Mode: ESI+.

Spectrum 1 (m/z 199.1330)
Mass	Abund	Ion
55.0188	0.23	C3H3O+
55.0552	0.16	C4H7+
57.0707	0.09	C4H9+
67.0551	0.17	C5H7+
69.0344	0.10	C4H5O+
69.0707	0.63	C5H9+
71.0500	0.31	C4H7O+
73.0293	0.28	C3H5O2+
74.0973	0.23
79.0549	0.13	C6H7+
81.0707	0.13	C6H9+
85.0291	0.68	C4H5O2+
93.0705	0.38	C7H9+
95.0499	0.12	C6H7O+
97.0654	0.23	C6H9O+
99.0446	0.15	C5H7O2+
101.0239	0.63	C4H5O3+
105.0704	0.09	C8H9+
107.0859	0.15	C8H11+
111.0444	0.17	C6H7O2+
113.0601	0.56	C6H9O2+
116.9724	0.19
119.0860	0.17	C9H11+
121.1015	1.00	C9H13+
125.0600	0.59	C7H9O2+
135.1167	0.15	C10H15+
139.1120	0.09	C9H15O+
140.0466	0.11
143.0858	0.10
145.1015	0.09	C11H13+
152.9696	0.09
153.1275	0.17	C10H17O+
157.1014	0.09
163.1120	0.37	C11H15O+
175.9854	0.12
181.1227	0.21	C11H17O2+
Result: Ion formula C11H19O3+; adduct and structure open. Collision energy 27.5.

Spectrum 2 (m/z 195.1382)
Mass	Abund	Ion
55.0552	0.13	C4H7+
67.0551	0.53	C5H7+
69.0708	0.14	C5H9+
71.0499	0.07	C4H7O+
79.0550	0.40	C6H7+
81.0343	0.08	C5H5O+
81.0707	1.00	C6H9+
83.0500	0.09	C5H7O+
83.0862	0.09	C6H11+
89.0393	0.09	C7H5+
91.0549	0.25	C7H7+
93.0705	0.64	C7H9+
95.0499	0.08	C6H7O+
95.0861	0.43	C7H11+
97.0655	0.10	C6H9O+
105.0703	0.10	C8H9+
107.0860	0.27	C8H11+
117.0339	0.19
117.0702	0.09	C9H9+
121.0649	0.09	C8H9O+
121.1015	0.11	C9H13+
131.0861	0.10	C10H11+
133.1016	0.18	C10H13+
135.0809	0.07	C9H11O+
135.1171	0.37	C10H15+
145.0286	0.25
149.0601	0.10
149.1326	0.16	C11H17+
159.1171	0.17	C12H15+
163.0395	0.11
165.0700	0.13
167.0859	0.08
177.0548	0.32
177.1278	0.13	C12H17O+
180.0932	0.08
195.1381	0.16	C12H19O2+ (precursor)
Result: Ion formula C12H19O2+; adduct and structure open. Collision energy 27.5.

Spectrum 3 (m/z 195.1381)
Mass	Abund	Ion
53.0395	0.08	C4H5+
55.0551	0.19	C4H7+
67.0551	0.63	C5H7+
69.0707	0.19	C5H9+
71.0500	0.06	C4H7O+
79.0550	0.48	C6H7+
81.0343	0.15	C5H5O+
81.0706	1.00	C6H9+
83.0498	0.17	C5H7O+
83.0862	0.13	C6H11+
91.0548	0.52	C7H7+
93.0705	0.66	C7H9+
95.0497	0.11	C6H7O+
95.0861	0.41	C7H11+
97.0654	0.12	C6H9O+
105.0704	0.18	C8H9+
107.0860	0.35	C8H11+
111.0809	0.06	C7H11O+
117.0339	0.11
117.0702	0.19	C9H9+
121.0651	0.08	C8H9O+
121.1014	0.10	C9H13+
131.0858	0.19	C10H11+
133.1014	0.31	C10H13+
135.0807	0.09	C9H11O+
135.1169	0.36	C10H15+
145.0285	0.23
149.1328	0.18	C11H17+
159.1171	0.18	C12H15+
163.0393	0.06
165.0700	0.09
177.0548	0.25
177.0907	0.06
177.1276	0.14	C12H17O+
180.0935	0.07
195.1381	0.21	C12H19O2+ (precursor)
Result: Ion formula C12H19O2+; adduct and structure open. Collision energy 27.5.

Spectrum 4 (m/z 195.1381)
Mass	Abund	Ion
53.0395	0.05	C4H5+
55.0552	0.10	C4H7+
57.0708	0.16	C4H9+
61.0293	0.04	C2H5O2+
67.0551	0.11	C5H7+
69.0344	0.05	C4H5O+
69.0707	0.19	C5H9+
79.0550	0.90	C6H7+
81.0707	0.18	C6H9+
83.0499	0.29	C5H7O+
83.0864	0.05	C6H11+
91.0549	0.13	C7H7+
93.0705	0.95	C7H9+
95.0499	0.05	C6H7O+
95.0861	0.20	C7H11+
97.0655	0.14	C6H9O+
99.0811	0.12	C6H11O+
107.0499	0.09	C7H7O+
107.0860	0.44	C8H11+
109.1017	0.05	C8H13+
111.0809	0.06	C7H11O+
117.0340	0.09
121.0652	0.05	C8H9O+
121.1014	0.21	C9H13+
125.0600	0.21	C7H9O2+
125.0963	0.12	C8H13O+
133.1014	0.09	C10H13+
135.1170	1.00	C10H15+
137.1326	0.04	C10H17+
139.0757	0.10	C8H11O2+
145.0285	0.12
149.1329	0.12	C11H17+
153.1275	0.06	C10H17O+
177.0550	0.13
177.1278	0.07	C12H17O+
177.1639	0.20
Result: Ion formula C12H19O2+; adduct and structure open. Collision energy 27.5.

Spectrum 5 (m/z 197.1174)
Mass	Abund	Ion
67.0549	0.03
70.9586	0.02
79.0551	0.09	C6H7+
81.0705	0.07	C6H9+
91.0548	0.15	C7H7+
93.0704	0.19	C7H9+
95.0493	0.02	C6H7O+
95.0860	0.04	C7H11+
105.0704	0.30	C8H9+
107.0860	1.00	C8H11+
109.0650	0.06	C7H9O+
109.1016	0.06	C8H13+
119.0858	0.15	C9H11+
121.0649	0.02	C8H9O+
121.1016	0.18
123.1169	0.03	C9H15+
131.0854	0.03	C10H11+
132.9585	0.04
133.1014	0.58	C10H13+
135.1169	0.05	C10H15+
137.0594	0.05	C8H9O2+
137.0960	0.03	C9H13O+
139.0756	0.05
143.0857	0.02	C11H11+
149.0962	0.08
150.9687	0.04
151.0757	0.03	C9H11O2+
151.1120	0.16	C10H15O+
155.9744	0.03
161.0963	0.16	C11H13O+
161.1326	0.04
167.1070	0.24
173.9844	0.03
179.1069	0.37	C11H15O2+
197.1173	0.54	C11H17O3+ (precursor)
Result: Formula C11H16O3, ion [M+H]+. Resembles Loliolide (CC1(C)CC(O)CC2(C)OC(=O)C=C12) but not peak for peak; possibly an isomer. Collision energy 27.5.

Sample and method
Organism listed for the study: Perilla frutescens
Instrument: Q Exactive
Study: Reference metabolome of Perilla frutescens, several tissues, redundant spectra removed
